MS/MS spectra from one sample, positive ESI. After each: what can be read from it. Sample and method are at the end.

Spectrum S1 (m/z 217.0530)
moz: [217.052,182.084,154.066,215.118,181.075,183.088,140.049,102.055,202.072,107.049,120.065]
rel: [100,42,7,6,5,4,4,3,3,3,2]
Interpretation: Likely formula C12H9ClN2 ([M+H]+, ion C12H10ClN2+). Estimated probability 0.91. Elutes at 5.6 min.
Candidates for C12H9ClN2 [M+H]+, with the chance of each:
  6-chloro-1-methyl-9H-pyrido[3,4-b]indole, Cc1nccc2c1[nH]c1ccc(Cl)cc12, p=16%
  ClCc1nccc2c1[nH]c1ccccc12 (in silico), p=11%
  7-chloro-1-methyl-9H-pyrido[3,4-b]indole, Cc1nccc2c1[nH]c1cc(Cl)ccc12, p=8%
  3-chloro-1-methyl-9H-pyrido[3,4-b]indole, Cc1nc(Cl)cc2c1[nH]c1ccccc12, p=3%
  not listed, p=62%
Peaks:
  m/z 217.052 precursor
  m/z 182.084 C12H10N2+•
  m/z 181.075 C12H9N2+ loss of HCl
  m/z 154.066 C11H8N+ loss of CH2ClN
  m/z 140.049 C10H6N+ loss of C2H4ClN

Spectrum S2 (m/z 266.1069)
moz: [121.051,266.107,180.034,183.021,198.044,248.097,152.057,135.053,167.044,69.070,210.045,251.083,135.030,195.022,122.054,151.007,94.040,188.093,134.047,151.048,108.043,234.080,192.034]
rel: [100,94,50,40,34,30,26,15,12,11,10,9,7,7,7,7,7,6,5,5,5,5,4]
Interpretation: Likely formula C11H15N5OS ([M+H]+, ion C11H16N5OS+). Likely class: Imidazopyrimidines. Estimated probability 0.97. Elutes at 5.7 min.
Candidates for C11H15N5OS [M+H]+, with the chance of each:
  CC(C)=CCNc1nc(S(C)=O)nc2nc[nH]c12 (in silico), p=21%
  not listed, p=79%
Peaks:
  m/z 266.107 precursor
  m/z 248.097 C11H14N5S+ loss of H2O
  m/z 234.080 C10H12N5S+ loss of CH4O
  m/z 210.045 C7H8N5OS+ loss of C4H8
  m/z 198.044 C6H8N5OS+ loss of C5H8
  m/z 192.034 C7H6N5S+ loss of C4H10O
  m/z 188.093 C9H10N5+ loss of C2H6OS
  m/z 183.021 C5H5N5OS+•
  m/z 180.034 C6H6N5S+ loss of C5H10O
  m/z 152.057 C5H6N5O+
  m/z 151.007 C5H3N4S+
  m/z 135.053 C5H5N5+•
  m/z 135.030 C5H3N4O+
  m/z 121.051 C5H5N4+
  m/z 94.040 C4H4N3+
  m/z 69.070 C5H9+

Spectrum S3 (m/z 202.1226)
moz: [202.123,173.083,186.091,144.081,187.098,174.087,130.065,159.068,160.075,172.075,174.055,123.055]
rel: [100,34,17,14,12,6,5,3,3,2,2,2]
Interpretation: Likely formula C13H15NO ([M+H]+, ion C13H16NO+). Estimated probability 0.99. Elutes at 5.7 min.
Candidates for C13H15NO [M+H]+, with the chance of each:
  3-methyl-2-propyl-1H-quinolin-4-one, CCCc1[nH]c2ccccc2c(=O)c1C (in silico), p=10%
  2,3-diethyl-1H-quinolin-4-one, CCc1[nH]c2ccccc2c(=O)c1CC, p=7%
  2-butan-2-yl-1H-quinolin-4-one, CCC(C)c1cc(=O)c2ccccc2[nH]1, p=5%
  4-methoxy-2-propylquinoline, CCCc1cc(OC)c2ccccc2n1, p=5%
  not listed, p=73%
Peaks:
  m/z 202.123 precursor
  m/z 187.098 C12H13NO+•
  m/z 186.091 C12H12NO+ loss of CH4
  m/z 173.083 C11H11NO+•
  m/z 172.075 C11H10NO+ loss of C2H6
  m/z 160.075 C10H10NO+ loss of C3H6
  m/z 144.081 C10H10N+ loss of C3H6O
  m/z 130.065 C9H8N+ loss of C4H8O

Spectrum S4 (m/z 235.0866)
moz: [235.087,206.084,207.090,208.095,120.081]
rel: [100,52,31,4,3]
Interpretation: Likely formula C15H10N2O ([M+H]+, ion C15H11N2O+). Estimated probability 0.99. Elutes at 5.7 min.
Peaks:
  m/z 235.087 precursor
  m/z 207.090 C14H11N2+ loss of CO
  m/z 206.084 C14H10N2+•

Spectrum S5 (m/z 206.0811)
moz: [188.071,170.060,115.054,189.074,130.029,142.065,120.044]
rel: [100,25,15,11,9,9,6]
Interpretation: Ion formula C11H12NO3+; adduct and structure open. Estimated probability 1.00. Elutes at 5.8 min.
Peaks:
  m/z 188.071 C11H10NO2+ loss of H2O
  m/z 170.060 C11H8NO+ loss of 2 H2O
  m/z 142.065 C10H8N+ loss of CH2O2 + H2O
  m/z 120.044 C7H6NO+ loss of C4H6O2
  m/z 115.054 C9H7+ loss of C2H5NO3

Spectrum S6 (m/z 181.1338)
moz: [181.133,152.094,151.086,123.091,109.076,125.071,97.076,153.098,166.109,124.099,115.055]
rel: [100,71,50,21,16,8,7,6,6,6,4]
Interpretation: Likely formula C10H16N2O ([M+H]+, ion C10H17N2O+). Likely class: Diazines. Estimated probability 0.97. Elutes at 5.8 min.
Candidates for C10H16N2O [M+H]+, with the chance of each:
  5-sec-Butyl-3-methoxy-2-methylpyrazine, CCC(C)c1cnc(C)c(OC)n1, p=10%
  CCc1ncc(C(C)CC)[nH]c1=O (in silico), p=3%
  not listed, p=87%
Peaks:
  m/z 181.133 precursor
  m/z 152.094 C8H12N2O+•
  m/z 151.086 C8H11N2O+ loss of C2H6
  m/z 125.071 C6H9N2O+ loss of C4H8
  m/z 123.091 C7H11N2+ loss of C3H6O
  m/z 109.076 C6H9N2+ loss of C4H8O
  m/z 97.076 C5H9N2+ loss of C5H8O

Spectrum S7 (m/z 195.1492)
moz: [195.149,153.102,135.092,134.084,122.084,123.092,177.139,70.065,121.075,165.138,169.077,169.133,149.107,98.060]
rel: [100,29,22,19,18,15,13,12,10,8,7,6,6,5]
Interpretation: Ion formula C11H19N2O+; adduct and structure open. Estimated probability 0.99. Elutes at 5.9 min.
Peaks:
  m/z 195.149 precursor
  m/z 177.139 C11H17N2+ loss of H2O
  m/z 169.133 C9H17N2O+ loss of C2H2
  m/z 165.138 C10H17N2+ loss of CH2O
  m/z 153.102 C8H13N2O+ loss of C3H6
  m/z 149.107 C9H13N2+ loss of C2H6O
  m/z 135.092 C8H11N2+ loss of C3H8O
  m/z 134.084 C8H10N2+•
  m/z 123.092 C7H11N2+ loss of C4H8O
  m/z 122.084 C7H10N2+•
  m/z 121.075 C7H9N2+ loss of C4H10O
  m/z 98.060 C5H8NO+ loss of C6H11N
  m/z 70.065 C4H8N+

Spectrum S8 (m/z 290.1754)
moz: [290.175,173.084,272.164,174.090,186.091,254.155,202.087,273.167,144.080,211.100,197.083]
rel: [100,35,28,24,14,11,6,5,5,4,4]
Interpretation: Ion formula C17H24NO3+; adduct and structure open. Likely class: Quinolines and derivatives. Estimated probability 1.00. Elutes at 5.9 min.
Peaks:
  m/z 290.175 precursor
  m/z 272.164 C17H22NO2+ loss of H2O
  m/z 254.155 C17H20NO+ loss of 2 H2O
  m/z 211.100 C14H13NO+•
  m/z 202.087 C12H12NO2+ loss of C5H12O
  m/z 186.091 C12H12NO+
  m/z 174.090 C11H12NO+
  m/z 173.084 C11H11NO+•
  m/z 144.080 C10H10N+

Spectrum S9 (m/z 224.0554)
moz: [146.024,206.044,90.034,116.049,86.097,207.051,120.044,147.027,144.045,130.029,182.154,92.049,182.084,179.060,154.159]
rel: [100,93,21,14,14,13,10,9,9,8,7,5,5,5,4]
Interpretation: Ion formula C10H10NO5+; adduct and structure open. Likely class: Benzene and substituted derivatives. Estimated probability 0.99. Elutes at 5.9 min.
Peaks:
  m/z 206.044 C10H8NO4+ loss of H2O
  m/z 144.045 C9H6NO+ loss of CH4O4
  m/z 120.044 C7H6NO+
  m/z 116.049 C8H6N+
  m/z 92.049 C6H6N+
  m/z 90.034 C6H4N+

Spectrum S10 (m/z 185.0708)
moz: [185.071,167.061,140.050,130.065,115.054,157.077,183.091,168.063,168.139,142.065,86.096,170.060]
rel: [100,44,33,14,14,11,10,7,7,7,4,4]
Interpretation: Likely formula C11H8N2O ([M+H]+, ion C11H9N2O+). Estimated probability 0.97. Elutes at 6.1 min.
Peaks:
  m/z 185.071 precursor
  m/z 167.061 C11H7N2+ loss of H2O
  m/z 142.065 C10H8N+ loss of HNCO
  m/z 140.050 C10H6N+ loss of CH3NO
  m/z 130.065 C9H8N+ loss of C2HNO
  m/z 115.054 C9H7+ loss of C2H2N2O

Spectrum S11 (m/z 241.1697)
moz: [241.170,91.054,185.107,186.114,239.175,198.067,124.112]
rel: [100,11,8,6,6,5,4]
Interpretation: Ion formula C16H21N2+; adduct and structure open. Estimated probability 0.99. Elutes at 6.2 min.
Peaks:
  m/z 241.170 precursor
  m/z 186.114 C12H14N2+•
  m/z 185.107 C12H13N2+ loss of C4H8
  m/z 124.112 C8H14N+
  m/z 91.054 C7H7+

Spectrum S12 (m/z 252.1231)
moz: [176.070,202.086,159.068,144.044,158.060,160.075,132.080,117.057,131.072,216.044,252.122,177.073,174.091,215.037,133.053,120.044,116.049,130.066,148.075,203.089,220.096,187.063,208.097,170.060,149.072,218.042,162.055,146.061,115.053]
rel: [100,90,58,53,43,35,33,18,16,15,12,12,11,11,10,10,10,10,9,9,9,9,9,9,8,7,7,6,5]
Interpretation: Ion formula C13H18NO4+; adduct and structure open. Estimated probability 1.00. Elutes at 6.2 min.
Peaks:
  m/z 252.122 precursor
  m/z 220.096 C12H14NO3+ loss of CH4O
  m/z 208.097 C11H14NO3+ loss of C2H4O
  m/z 202.086 C12H12NO2+ loss of CH6O2
  m/z 176.070 C10H10NO2+ loss of C3H8O2
  m/z 174.091 C11H12NO+ loss of C2H6O3
  m/z 170.060 C11H8NO+ loss of C2H10O3
  m/z 162.055 C9H8NO2+ loss of C4H10O2
  m/z 160.075 C10H10NO+ loss of C3H8O3
  m/z 159.068 C10H9NO+•
  m/z 158.060 C10H8NO+ loss of C3H10O3
  m/z 148.075 C9H10NO+
  m/z 132.080 C9H10N+
  m/z 131.072 C9H9N+•
  m/z 130.066 C9H8N+
  m/z 120.044 C7H6NO+
  m/z 117.057 C8H7N+•
  m/z 116.049 C8H6N+

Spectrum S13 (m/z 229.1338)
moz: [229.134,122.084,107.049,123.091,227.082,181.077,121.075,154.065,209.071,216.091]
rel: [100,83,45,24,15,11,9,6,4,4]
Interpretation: Likely formula C14H16N2O ([M+H]+, ion C14H17N2O+). Estimated probability 0.98. Elutes at 6.2 min.
Peaks:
  m/z 229.134 precursor
  m/z 181.077 C12H9N2+ loss of C2H8O
  m/z 154.065 C11H8N+ loss of C3H9NO
  m/z 123.091 C7H11N2+
  m/z 122.084 C7H10N2+•
  m/z 121.075 C7H9N2+
  m/z 107.049 C7H7O+

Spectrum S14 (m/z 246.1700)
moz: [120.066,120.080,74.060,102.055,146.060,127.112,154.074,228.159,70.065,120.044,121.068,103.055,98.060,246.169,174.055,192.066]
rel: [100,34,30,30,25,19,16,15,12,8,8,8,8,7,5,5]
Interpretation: Ion formula C12H24NO4+; adduct and structure open. Likely class: Carboxylic acids and derivatives. Estimated probability 1.00. Elutes at 6.3 min.
Peaks:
  m/z 246.169 precursor
  m/z 228.159 C12H22NO3+ loss of H2O
  m/z 127.112 C8H15O+
  m/z 120.080 C8H10N+
  m/z 120.066 C4H10NO3+
  m/z 120.044 C7H6NO+
  m/z 103.055 C8H7+
  m/z 102.055 C4H8NO2+
  m/z 98.060 C5H8NO+
  m/z 74.060 C3H8NO+
  m/z 70.065 C4H8N+

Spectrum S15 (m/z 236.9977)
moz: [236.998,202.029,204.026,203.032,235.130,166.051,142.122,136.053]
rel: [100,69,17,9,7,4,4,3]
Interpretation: Likely formula C11H6Cl2N2 ([M+H]+, ion C11H7Cl2N2+). Estimated probability 0.94. Elutes at 6.5 min.
Candidates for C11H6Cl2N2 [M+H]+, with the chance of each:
  7,8-dichloropyrido[1,2-a]benzimidazole, Clc1cc2nc3ccccn3c2cc1Cl, p=8%
  1,6-dichloro-9H-pyrido[3,4-b]indole, Clc1ccc2[nH]c3c(Cl)nccc3c2c1, p=5%
  not listed, p=87%
Peaks:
  m/z 236.998 precursor
  m/z 202.029 C11H7ClN2+•

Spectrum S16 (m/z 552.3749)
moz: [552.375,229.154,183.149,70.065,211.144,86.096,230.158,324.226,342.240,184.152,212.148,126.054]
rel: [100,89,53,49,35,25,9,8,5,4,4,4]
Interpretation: Likely formula C28H49N5O6 ([M+H]+, ion C28H50N5O6+). Estimated probability 0.97. Elutes at 6.6 min.
Candidates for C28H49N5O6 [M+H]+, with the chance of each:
  CC(C)CC(N)C(=O)N1CCCC1C(=O)NC(CC(C)C)C(=O)N1CCCC1C(=O)NC(CC(C)C)C(=O)O, p=20%
  CCC(C)C(N)C(=O)N1CCCC1C(=O)NC(C(=O)N1CCCC1C(=O)NC(C(=O)O)C(C)CC)C(C)CC (in silico), p=10%
  not listed, p=70%
Peaks:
  m/z 552.375 precursor
  m/z 324.226 C17H30N3O3+
  m/z 229.154 C11H21N2O3+
  m/z 211.144 C11H19N2O2+
  m/z 183.149 C10H19N2O+
  m/z 126.054 C6H8NO2+
  m/z 86.096 C5H12N+
  m/z 70.065 C4H8N+

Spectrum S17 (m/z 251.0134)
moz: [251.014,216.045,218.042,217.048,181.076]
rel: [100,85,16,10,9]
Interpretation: Likely formula C12H8Cl2N2 ([M+H]+, ion C12H9Cl2N2+). Estimated probability 0.97. Elutes at 6.6 min.
Peaks:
  m/z 251.014 precursor
  m/z 216.045 C12H9ClN2+•
  m/z 181.076 C12H9N2+ loss of Cl2

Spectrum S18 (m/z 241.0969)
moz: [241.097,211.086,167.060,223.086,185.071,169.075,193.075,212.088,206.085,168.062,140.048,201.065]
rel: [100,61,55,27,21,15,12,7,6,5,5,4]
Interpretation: Likely formula C14H12N2O2 ([M+H]+, ion C14H13N2O2+). Estimated probability 1.00. Elutes at 6.7 min.
Candidates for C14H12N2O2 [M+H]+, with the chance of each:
  3-hydroxy-1-(9H-pyrido[3,4-b]indol-1-yl)propan-1-one, O=C(CCO)c1nccc2c1[nH]c1ccccc12 (in silico), p=19%
  not listed, p=81%
Peaks:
  m/z 241.097 precursor
  m/z 223.086 C14H11N2O+ loss of H2O
  m/z 211.086 C13H11N2O+ loss of CH2O
  m/z 201.065 C11H9N2O2+ loss of C3H4
  m/z 185.071 C11H9N2O+ loss of C3H4O
  m/z 169.075 C11H9N2+ loss of C3H4O2
  m/z 167.060 C11H7N2+ loss of C3H6O2

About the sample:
Source: Burkholderia
MS platform: impact
Time: 48 h
Extract: ethyl acetate
Medium: LB
Study: Burkholderia trimethoprim LB
